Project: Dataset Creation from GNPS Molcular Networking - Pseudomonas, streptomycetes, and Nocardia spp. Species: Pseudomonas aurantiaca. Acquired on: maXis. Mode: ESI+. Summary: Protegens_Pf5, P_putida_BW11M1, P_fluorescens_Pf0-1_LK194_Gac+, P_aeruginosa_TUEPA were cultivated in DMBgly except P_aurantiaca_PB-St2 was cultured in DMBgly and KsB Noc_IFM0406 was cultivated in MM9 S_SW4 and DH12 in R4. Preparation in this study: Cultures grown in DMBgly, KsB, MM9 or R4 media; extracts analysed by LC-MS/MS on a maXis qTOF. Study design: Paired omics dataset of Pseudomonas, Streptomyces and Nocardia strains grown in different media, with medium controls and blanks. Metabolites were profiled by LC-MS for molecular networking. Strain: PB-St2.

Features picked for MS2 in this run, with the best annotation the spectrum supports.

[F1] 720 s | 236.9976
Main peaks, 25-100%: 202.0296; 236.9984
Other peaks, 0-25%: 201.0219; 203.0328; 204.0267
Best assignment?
C11H7Cl2N2+; most likely C11H6Cl2N2 as [M+H]+. No structure assigned.
Annotated peaks: 202.0296 = C11H7ClN2+• | 236.9984 = C11H7Cl2N2+ precursor
Possible structures for C11H6Cl2N2 [M+H]+ (probability): 0.08 7,8-dichloropyrido[1,2-a]benzimidazole, Clc1cc2nc3ccccn3c2cc1Cl | 0.05 1,6-dichloro-9H-pyrido[3,4-b]indole, Clc1ccc2[nH]c3c(Cl)nccc3c2c1 | 0.87 other

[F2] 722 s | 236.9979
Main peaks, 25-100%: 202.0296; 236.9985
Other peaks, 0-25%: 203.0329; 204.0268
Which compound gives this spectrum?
C11H7Cl2N2+; most likely C11H6Cl2N2 as [M+H]+. No structure assigned.
Annotated peaks: 202.0296 = C11H7ClN2+• | 236.9985 = C11H7Cl2N2+ precursor

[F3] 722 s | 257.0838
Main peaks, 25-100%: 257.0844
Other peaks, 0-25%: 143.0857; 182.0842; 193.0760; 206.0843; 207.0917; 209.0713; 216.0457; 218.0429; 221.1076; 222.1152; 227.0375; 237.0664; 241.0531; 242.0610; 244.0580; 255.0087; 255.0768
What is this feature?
Ion formula C15H14ClN2+; adduct and structure open.
Annotated peaks: 143.0857 = C11H11+ | 182.0842 = C12H10N2+• | 193.0760 = C13H9N2+ (C2H5Cl lost) | 207.0917 = C14H11N2+ (CH3Cl lost) | 216.0457 = C12H9ClN2+• | 221.1076 = C15H13N2+ (HCl lost) | 222.1152 = C15H14N2+• | 227.0375 = C13H8ClN2+ (C2H6 lost) | 241.0531 = C14H10ClN2+ (CH4 lost) | 242.0610 = C14H11ClN2+• | 257.0844 = C15H14ClN2+ precursor

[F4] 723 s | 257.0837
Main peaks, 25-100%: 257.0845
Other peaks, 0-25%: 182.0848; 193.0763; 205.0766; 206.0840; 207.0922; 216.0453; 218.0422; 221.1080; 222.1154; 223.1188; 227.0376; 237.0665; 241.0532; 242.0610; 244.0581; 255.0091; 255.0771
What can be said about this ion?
Ion formula C15H14ClN2+; adduct and structure open.
Annotated peaks: 182.0848 = C12H10N2+• | 193.0763 = C13H9N2+ (C2H5Cl lost) | 207.0922 = C14H11N2+ (CH3Cl lost) | 216.0453 = C12H9ClN2+• | 221.1080 = C15H13N2+ (HCl lost) | 222.1154 = C15H14N2+• | 227.0376 = C13H8ClN2+ (C2H6 lost) | 241.0532 = C14H10ClN2+ (CH4 lost) | 242.0610 = C14H11ClN2+•

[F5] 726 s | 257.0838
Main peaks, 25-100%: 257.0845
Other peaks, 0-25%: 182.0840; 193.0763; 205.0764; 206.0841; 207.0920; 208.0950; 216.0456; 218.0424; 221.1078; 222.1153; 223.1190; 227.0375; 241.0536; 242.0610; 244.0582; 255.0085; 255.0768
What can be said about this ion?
Ion formula C15H14ClN2+; adduct and structure open.
Annotated peaks: 182.0840 = C12H10N2+• | 193.0763 = C13H9N2+ (C2H5Cl lost) | 207.0920 = C14H11N2+ (CH3Cl lost) | 216.0456 = C12H9ClN2+• | 221.1078 = C15H13N2+ (HCl lost) | 222.1153 = C15H14N2+• | 227.0375 = C13H8ClN2+ (C2H6 lost) | 241.0536 = C14H10ClN2+ (CH4 lost) | 242.0610 = C14H11ClN2+• | 257.0845 = C15H14ClN2+ precursor

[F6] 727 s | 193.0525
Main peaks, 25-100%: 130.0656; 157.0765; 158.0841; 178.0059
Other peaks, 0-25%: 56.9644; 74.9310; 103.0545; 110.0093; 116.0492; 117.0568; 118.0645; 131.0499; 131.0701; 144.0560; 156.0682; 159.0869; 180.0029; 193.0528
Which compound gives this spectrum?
C10H10ClN2+; most likely C10H9ClN2 as [M+H]+. No structure assigned.
Annotated peaks: 103.0545 = C8H7+ (C2H3ClN2 lost) | 116.0492 = C8H6N+ (C2H4ClN lost) | 118.0645 = C8H8N+ (C2H2ClN lost) | 130.0656 = C9H8N+ (CH2ClN lost) | 157.0765 = C10H9N2+ (HCl lost) | 158.0841 = C10H10N2+• | 193.0528 = C10H10ClN2+ precursor

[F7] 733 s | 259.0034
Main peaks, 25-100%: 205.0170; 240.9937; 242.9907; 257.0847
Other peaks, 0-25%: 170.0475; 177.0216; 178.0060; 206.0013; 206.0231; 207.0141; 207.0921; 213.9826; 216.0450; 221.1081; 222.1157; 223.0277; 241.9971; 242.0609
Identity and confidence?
C10H9Cl2N2O2+; most likely C10H8Cl2N2O2 as [M+H]+. No structure assigned.
Annotated peaks: 177.0216 = C9H6ClN2+ (CH3ClO2 lost) | 178.0060 = C9H5ClNO+ (CH4ClNO lost) | 205.0170 = C10H6ClN2O+ (H3ClO lost) | 206.0013 = C7H8Cl2N2O+• | 213.9826 = C9H6Cl2NO+ (CH3NO lost) | 223.0277 = C10H8ClN2O2+ (HCl lost) | 240.9937 = C10H7Cl2N2O+ (H2O lost)

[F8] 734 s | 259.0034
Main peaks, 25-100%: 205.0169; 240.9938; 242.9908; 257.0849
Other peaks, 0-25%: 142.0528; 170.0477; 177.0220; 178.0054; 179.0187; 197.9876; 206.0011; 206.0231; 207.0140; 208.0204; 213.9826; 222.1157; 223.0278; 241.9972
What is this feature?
C10H9Cl2N2O2+; most likely C10H8Cl2N2O2 as [M+H]+. No structure assigned.
Annotated peaks: 177.0220 = C9H6ClN2+ (CH3ClO2 lost) | 178.0054 = C9H5ClNO+ (CH4ClNO lost) | 197.9876 = C9H6Cl2N+ (CH3NO2 lost) | 205.0169 = C10H6ClN2O+ (H3ClO lost) | 206.0011 = C7H8Cl2N2O+• | 213.9826 = C9H6Cl2NO+ (CH3NO lost) | 223.0278 = C10H8ClN2O2+ (HCl lost) | 240.9938 = C10H7Cl2N2O+ (H2O lost)

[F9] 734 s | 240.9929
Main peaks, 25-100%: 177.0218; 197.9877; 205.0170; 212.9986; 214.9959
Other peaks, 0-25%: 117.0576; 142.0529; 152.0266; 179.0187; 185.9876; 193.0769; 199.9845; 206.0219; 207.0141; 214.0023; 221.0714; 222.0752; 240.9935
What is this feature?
C10H7Cl2N2O+; most likely C10H6Cl2N2O as [M+H]+. No structure assigned.
Annotated peaks: 152.0266 = C8H7ClN+ (C2ClNO lost) | 177.0218 = C9H6ClN2+ (CHClO lost) | 185.9876 = C8H6Cl2N+ (C2HNO lost) | 197.9877 = C9H6Cl2N+ (HNCO lost) | 205.0170 = C10H6ClN2O+ (HCl lost) | 212.9986 = C9H7Cl2N2+ (CO lost) | 240.9935 = C10H7Cl2N2O+ precursor

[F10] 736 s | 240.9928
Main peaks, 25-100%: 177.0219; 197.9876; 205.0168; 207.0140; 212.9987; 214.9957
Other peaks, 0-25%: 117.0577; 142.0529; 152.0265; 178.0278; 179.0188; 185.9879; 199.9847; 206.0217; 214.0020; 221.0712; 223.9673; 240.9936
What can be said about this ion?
C10H7Cl2N2O+; most likely C10H6Cl2N2O as [M+H]+. No structure assigned.
Annotated peaks: 142.0529 = C9H6N2+• | 152.0265 = C8H7ClN+ (C2ClNO lost) | 177.0219 = C9H6ClN2+ (CHClO lost) | 185.9879 = C8H6Cl2N+ (C2HNO lost) | 197.9876 = C9H6Cl2N+ (HNCO lost) | 205.0168 = C10H6ClN2O+ (HCl lost) | 212.9987 = C9H7Cl2N2+ (CO lost) | 223.9673 = C10H4Cl2NO+ (NH3 lost) | 240.9936 = C10H7Cl2N2O+ precursor

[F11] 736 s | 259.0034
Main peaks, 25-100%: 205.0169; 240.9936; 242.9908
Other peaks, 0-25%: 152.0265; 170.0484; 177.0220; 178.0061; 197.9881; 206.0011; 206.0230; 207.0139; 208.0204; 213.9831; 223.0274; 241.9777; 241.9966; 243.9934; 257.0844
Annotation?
C10H9Cl2N2O2+; most likely C10H8Cl2N2O2 as [M+H]+. No structure assigned.
Annotated peaks: 177.0220 = C9H6ClN2+ (CH3ClO2 lost) | 178.0061 = C9H5ClNO+ (CH4ClNO lost) | 197.9881 = C9H6Cl2N+ (CH3NO2 lost) | 205.0169 = C10H6ClN2O+ (H3ClO lost) | 206.0011 = C7H8Cl2N2O+• | 213.9831 = C9H6Cl2NO+ (CH3NO lost) | 223.0274 = C10H8ClN2O2+ (HCl lost) | 240.9936 = C10H7Cl2N2O+ (H2O lost)

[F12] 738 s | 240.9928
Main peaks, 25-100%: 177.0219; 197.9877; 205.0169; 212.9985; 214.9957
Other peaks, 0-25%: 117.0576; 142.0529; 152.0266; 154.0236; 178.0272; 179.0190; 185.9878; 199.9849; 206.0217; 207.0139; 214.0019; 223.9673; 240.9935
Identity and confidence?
C10H7Cl2N2O+; most likely C10H6Cl2N2O as [M+H]+. No structure assigned.
Annotated peaks: 142.0529 = C9H6N2+• | 152.0266 = C8H7ClN+ (C2ClNO lost) | 177.0219 = C9H6ClN2+ (CHClO lost) | 185.9878 = C8H6Cl2N+ (C2HNO lost) | 197.9877 = C9H6Cl2N+ (HNCO lost) | 205.0169 = C10H6ClN2O+ (HCl lost) | 212.9985 = C9H7Cl2N2+ (CO lost) | 223.9673 = C10H4Cl2NO+ (NH3 lost) | 240.9935 = C10H7Cl2N2O+ precursor

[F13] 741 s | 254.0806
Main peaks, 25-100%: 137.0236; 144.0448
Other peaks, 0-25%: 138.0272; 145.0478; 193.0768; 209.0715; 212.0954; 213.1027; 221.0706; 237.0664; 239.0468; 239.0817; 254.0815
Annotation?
C15H12NO3+; most likely C15H11NO3 as [M+H]+. No structure assigned.
Annotated peaks: 137.0236 = C7H5O3+ | 144.0448 = C9H6NO+ | 254.0815 = C15H12NO3+ precursor

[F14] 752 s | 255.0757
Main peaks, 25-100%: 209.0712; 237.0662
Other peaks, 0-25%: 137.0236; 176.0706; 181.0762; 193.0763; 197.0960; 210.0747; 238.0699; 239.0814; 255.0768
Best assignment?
C14H11N2O3+; most likely C14H10N2O3 as [M+H]+. No structure assigned.
Annotated peaks: 137.0236 = C7H5O3+ | 181.0762 = C12H9N2+ (C2H2O3 lost) | 193.0763 = C13H9N2+ (CH2O3 lost) | 209.0712 = C13H9N2O+ (CH2O2 lost) | 237.0662 = C14H9N2O2+ (H2O lost) | 255.0768 = C14H11N2O3+ precursor
Possible structures for C14H10N2O3 [M+H]+ (probability): 0.11 6-(hydroxymethyl)phenazine-1-carboxylic acid, O=C(O)c1cccc2nc3c(CO)cccc3nc12 | 0.89 other

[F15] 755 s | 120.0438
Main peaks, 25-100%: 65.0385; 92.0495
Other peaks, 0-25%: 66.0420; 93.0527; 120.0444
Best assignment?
Ion formula C7H6NO+; adduct and structure open.
Annotated peaks: 65.0385 = C5H5+ (C2HNO lost) | 92.0495 = C6H6N+ (CO lost) | 120.0444 = C7H6NO+ precursor

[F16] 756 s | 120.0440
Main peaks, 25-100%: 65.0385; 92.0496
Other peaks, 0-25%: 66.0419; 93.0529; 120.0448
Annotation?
Ion formula C7H6NO+; adduct and structure open.
Annotated peaks: 65.0385 = C5H5+ (C2HNO lost) | 92.0496 = C6H6N+ (CO lost) | 120.0448 = C7H6NO+ precursor

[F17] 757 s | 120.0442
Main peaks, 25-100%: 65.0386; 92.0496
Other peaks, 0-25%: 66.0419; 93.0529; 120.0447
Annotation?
Ion formula C7H6NO+; adduct and structure open.
Annotated peaks: 65.0386 = C5H5+ (C2HNO lost) | 92.0496 = C6H6N+ (CO lost) | 120.0447 = C7H6NO+ precursor

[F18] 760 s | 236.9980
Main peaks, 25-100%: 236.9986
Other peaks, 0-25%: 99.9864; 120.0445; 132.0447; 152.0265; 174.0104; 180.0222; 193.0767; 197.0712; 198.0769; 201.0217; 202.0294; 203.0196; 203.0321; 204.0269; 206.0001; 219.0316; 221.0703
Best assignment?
C11H7Cl2N2+; most likely C11H6Cl2N2 as [M+H]+. No structure assigned.
Annotated peaks: 174.0104 = C10H5ClN+ (CH2ClN lost) | 201.0217 = C11H6ClN2+ (HCl lost) | 202.0294 = C11H7ClN2+• | 236.9986 = C11H7Cl2N2+ precursor

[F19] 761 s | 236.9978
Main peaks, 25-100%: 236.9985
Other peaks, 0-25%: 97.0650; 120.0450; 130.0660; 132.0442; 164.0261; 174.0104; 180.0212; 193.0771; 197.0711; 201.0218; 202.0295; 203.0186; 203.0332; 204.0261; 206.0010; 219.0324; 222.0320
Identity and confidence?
C11H7Cl2N2+; most likely C11H6Cl2N2 as [M+H]+. No structure assigned.
Annotated peaks: 164.0261 = C9H7ClN+ (C2ClN lost) | 174.0104 = C10H5ClN+ (CH2ClN lost) | 201.0218 = C11H6ClN2+ (HCl lost) | 202.0295 = C11H7ClN2+• | 236.9985 = C11H7Cl2N2+ precursor

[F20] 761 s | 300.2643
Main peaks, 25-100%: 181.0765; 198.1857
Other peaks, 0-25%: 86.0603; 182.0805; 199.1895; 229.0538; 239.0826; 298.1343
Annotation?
No annotation.

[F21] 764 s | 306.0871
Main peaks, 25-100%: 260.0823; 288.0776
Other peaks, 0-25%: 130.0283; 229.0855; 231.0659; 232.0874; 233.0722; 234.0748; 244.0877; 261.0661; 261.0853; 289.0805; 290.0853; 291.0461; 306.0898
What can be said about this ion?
C17H12N3O3+; most likely C17H11N3O3 as [M+H]+. No structure assigned.
Annotated peaks: 232.0874 = C15H10N3+ (C2H2O3 lost) | 233.0722 = C15H9N2O+ (C2H3NO2 lost) | 244.0877 = C16H10N3+ (CH2O3 lost) | 260.0823 = C16H10N3O+ (CH2O2 lost) | 261.0661 = C16H9N2O2+ (CH3NO lost) | 288.0776 = C17H10N3O2+ (H2O lost) | 306.0898 = C17H12N3O3+ precursor

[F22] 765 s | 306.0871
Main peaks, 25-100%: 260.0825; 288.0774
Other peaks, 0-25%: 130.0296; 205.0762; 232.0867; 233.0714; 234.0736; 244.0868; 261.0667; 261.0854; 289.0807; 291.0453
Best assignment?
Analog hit: Indirubin-3'-monoxime | O=Nc1c(-c2c(O)[nH]c3ccccc23)[nH]c2ccccc12 | [M+H]+ | delta +27.9949 | +CO. So [M+H]+ of C17H11N3O3. The scaffold is a hypothesis.
Annotated peaks: 205.0762 = C14H9N2+ | 232.0867 = C15H10N3+ (C2H2O3 lost) | 233.0714 = C15H9N2O+ (C2H3NO2 lost) | 260.0825 = C16H10N3O+ (CH2O2 lost) | 261.0667 = C16H9N2O2+ (CH3NO lost) | 288.0774 = C17H10N3O2+ (H2O lost)

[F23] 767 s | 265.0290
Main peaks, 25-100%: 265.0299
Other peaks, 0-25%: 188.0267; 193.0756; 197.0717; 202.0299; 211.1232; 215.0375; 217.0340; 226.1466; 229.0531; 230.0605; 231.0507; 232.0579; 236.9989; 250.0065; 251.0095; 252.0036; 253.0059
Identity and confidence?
C13H11Cl2N2+; most likely C13H10Cl2N2 as [M+H]+. No structure assigned.
Annotated peaks: 188.0267 = C11H7ClN+ (C2H4ClN lost) | 215.0375 = C12H8ClN2+ (CH3Cl lost) | 229.0531 = C13H10ClN2+ (HCl lost) | 230.0605 = C13H11ClN2+• | 236.9989 = C11H7Cl2N2+ (C2H4 lost) | 250.0065 = C12H8Cl2N2+• | 265.0299 = C13H11Cl2N2+ precursor

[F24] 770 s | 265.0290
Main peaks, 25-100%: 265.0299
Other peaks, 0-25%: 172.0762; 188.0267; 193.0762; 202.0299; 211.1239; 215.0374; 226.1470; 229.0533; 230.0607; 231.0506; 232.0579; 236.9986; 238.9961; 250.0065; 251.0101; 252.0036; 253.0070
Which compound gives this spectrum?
C13H11Cl2N2+; most likely C13H10Cl2N2 as [M+H]+. No structure assigned.
Annotated peaks: 188.0267 = C11H7ClN+ (C2H4ClN lost) | 202.0299 = C11H7ClN2+• | 215.0374 = C12H8ClN2+ (CH3Cl lost) | 229.0533 = C13H10ClN2+ (HCl lost) | 230.0607 = C13H11ClN2+• | 236.9986 = C11H7Cl2N2+ (C2H4 lost) | 250.0065 = C12H8Cl2N2+• | 265.0299 = C13H11Cl2N2+ precursor

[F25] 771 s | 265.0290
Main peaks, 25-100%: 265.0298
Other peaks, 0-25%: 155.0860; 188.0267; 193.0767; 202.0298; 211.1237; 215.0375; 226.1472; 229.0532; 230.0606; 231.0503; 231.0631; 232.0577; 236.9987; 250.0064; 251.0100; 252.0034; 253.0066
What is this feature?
C13H11Cl2N2+; most likely C13H10Cl2N2 as [M+H]+. No structure assigned.
Annotated peaks: 155.0860 = C12H11+ | 188.0267 = C11H7ClN+ (C2H4ClN lost) | 202.0298 = C11H7ClN2+• | 215.0375 = C12H8ClN2+ (CH3Cl lost) | 229.0532 = C13H10ClN2+ (HCl lost) | 230.0606 = C13H11ClN2+• | 236.9987 = C11H7Cl2N2+ (C2H4 lost) | 250.0064 = C12H8Cl2N2+• | 265.0298 = C13H11Cl2N2+ precursor

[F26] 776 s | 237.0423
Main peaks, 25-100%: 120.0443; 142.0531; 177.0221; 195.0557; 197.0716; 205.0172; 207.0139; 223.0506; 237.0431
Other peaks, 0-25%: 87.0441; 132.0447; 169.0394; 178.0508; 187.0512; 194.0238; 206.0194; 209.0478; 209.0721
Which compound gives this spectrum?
Ion formula C11H10ClN2O2+; adduct and structure open.
Annotated peaks: 87.0441 = C4H7O2+ | 120.0443 = C7H6NO+ | 132.0447 = C8H6NO+ | 142.0531 = C9H6N2+• | 177.0221 = C9H6ClN2+ (C2H4O2 lost) | 187.0512 = C10H7N2O2+ (CH3Cl lost) | 194.0238 = C9H7ClN2O+• | 205.0172 = C10H6ClN2O+ (CH4O lost) | 209.0478 = C10H10ClN2O+ (CO lost) | 237.0431 = C11H10ClN2O2+ precursor

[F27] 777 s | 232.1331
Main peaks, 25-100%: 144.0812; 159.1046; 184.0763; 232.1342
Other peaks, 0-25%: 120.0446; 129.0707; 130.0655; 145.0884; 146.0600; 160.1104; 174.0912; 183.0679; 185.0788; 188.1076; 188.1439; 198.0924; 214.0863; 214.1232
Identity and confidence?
Precursor ion composition C14H18NO2+; no structure assigned.
Annotated peaks: 120.0446 = C7H6NO+ | 129.0707 = C10H9+ | 130.0655 = C9H8N+ | 144.0812 = C10H10N+ (C4H8O2 lost) | 146.0600 = C9H8NO+ (C5H10O lost) | 159.1046 = C11H13N+• | 174.0912 = C11H12NO+ (C3H6O lost) | 184.0763 = C12H10NO+ (C2H8O lost) | 188.1076 = C12H14NO+ (C2H4O lost) | 188.1439 = C13H18N+ (CO2 lost) | 198.0924 = C13H12NO+ (CH6O lost) | 214.1232 = C14H16NO+ (H2O lost) | 232.1342 = C14H18NO2+ precursor

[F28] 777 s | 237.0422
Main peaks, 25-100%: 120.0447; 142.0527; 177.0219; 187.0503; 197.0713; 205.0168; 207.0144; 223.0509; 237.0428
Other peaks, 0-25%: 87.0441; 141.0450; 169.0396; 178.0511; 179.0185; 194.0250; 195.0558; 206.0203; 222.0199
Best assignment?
Ion formula C11H10ClN2O2+; adduct and structure open.
Annotated peaks: 87.0441 = C4H7O2+ | 120.0447 = C7H6NO+ | 141.0450 = C9H5N2+ (C2H5ClO2 lost) | 142.0527 = C9H6N2+• | 177.0219 = C9H6ClN2+ (C2H4O2 lost) | 187.0503 = C10H7N2O2+ (CH3Cl lost) | 194.0250 = C9H7ClN2O+• | 205.0168 = C10H6ClN2O+ (CH4O lost) | 222.0199 = C10H7ClN2O2+• | 237.0428 = C11H10ClN2O2+ precursor

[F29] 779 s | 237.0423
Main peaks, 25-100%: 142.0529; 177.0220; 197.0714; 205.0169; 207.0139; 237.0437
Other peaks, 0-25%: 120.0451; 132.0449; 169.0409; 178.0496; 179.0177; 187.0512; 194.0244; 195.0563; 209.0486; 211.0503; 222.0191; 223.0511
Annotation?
Ion formula C11H10ClN2O2+; adduct and structure open.
Annotated peaks: 120.0451 = C7H6NO+ | 132.0449 = C8H6NO+ | 142.0529 = C9H6N2+• | 177.0220 = C9H6ClN2+ (C2H4O2 lost) | 187.0512 = C10H7N2O2+ (CH3Cl lost) | 194.0244 = C9H7ClN2O+• | 205.0169 = C10H6ClN2O+ (CH4O lost) | 209.0486 = C10H10ClN2O+ (CO lost) | 222.0191 = C10H7ClN2O2+• | 237.0437 = C11H10ClN2O2+ precursor
